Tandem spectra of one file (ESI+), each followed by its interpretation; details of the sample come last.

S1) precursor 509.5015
Dominant: 254.2471 [C16H32NO+]	282.2786 [C18H36NO+]	509.5030 [precursor]. Major: 255.2515	271.2728 [C16H35N2O+]	281.2943 [C18H37N2+]	283.2784	299.3039 [C18H39N2O+]. Minor: 253.2632 [C16H33N2+]	272.2763.
Assignment: Likely formula C32H64N2O2 ([M+H]+, ion C32H65N2O2+). Class: Fatty Acyls. Retention time: 8.7 min.
Candidates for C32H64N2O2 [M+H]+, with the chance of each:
N-[2-(tetradecanoylamino)ethyl]hexadecanamide, CCCCCCCCCCCCCCCC(=O)NCCNC(=O)CCCCCCCCCCCCC 50%
not listed 50%

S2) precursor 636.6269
Dominant: 264.2679 [C18H34N+]	618.6157 [C41H80NO2+ (H2O lost)]. Major: 265.2693	619.6222. Minor: 252.2665	282.2773 [C18H36NO+]	283.2845	600.6053 [C41H78NO+ (2 H2O lost)]	601.6258	620.6350.
Assignment: [M+H]+ of Cer 18:1;O2/23:0, C41H81NO3 (rule-based lipid annotation). Double-bond positions are not determined. Retention time: 8.9 min.

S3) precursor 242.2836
Dominant: 242.2832 [precursor]. Minor: 85.1001 [C6H13+ (C10H23N lost)]. Trace: 94.9221	95.0801	99.1175 [C7H15+ (C9H21N lost)]	133.0789	143.1622	176.9573	196.1071	226.2098.
Assignment: Ion formula C16H36N+; adduct and structure open. Retention time: 9.1 min.

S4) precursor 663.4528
Dominant: 439.2031 [C26H32O4P+]	495.2641 [C30H40O4P+ (C12H24 lost)]	607.3888 [C38H56O4P+ (C4H8 lost)]	663.4543 [precursor]. Major: 327.0781	383.1397 [C22H24O4P+]	440.2056	496.2726 [C30H41O4P+•]	551.3268 [C34H48O4P+ (C8H16 lost)]	608.3965 [C38H57O4P+•].
Assignment: Level 3: C42H63O4P | [M+H]+ | Tris(2,4-di-tert-butylphenyl)phosphate or isomer | CC(C)(C)c1ccc(OP(=O)(Oc2ccc(C(C)(C)C)cc2C(C)(C)C)Oc2ccc(C(C)(C)C)cc2C(C)(C)C)c(C(C)(C)C)c1. Belongs to Organic phosphoric acids and derivatives. Retention time: 9.3 min.

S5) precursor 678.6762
Dominant: 264.2676 [C18H34N+]. Major: 660.6669 [C44H86NO2+ (H2O lost)]	661.6700. Minor: 252.2653	265.2672	278.2816	282.2768	292.3003 [C20H38N+]	642.6523 [C44H84NO+ (2 H2O lost)]	664.6604 [C43H86NO3+ (CH2 lost)].
Assignment: Head-group and chain ions give ceramide: Cer 18:1;O2/26:0, C44H87NO3, [M+H]+. Retention time: 10.0 min.

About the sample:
MS platform: maXis
Method: RP C18 LC-MS/MS positive, maXis qTOF
Run type: blank
Data set: AMG 500 antibiotics 09222016
MassIVE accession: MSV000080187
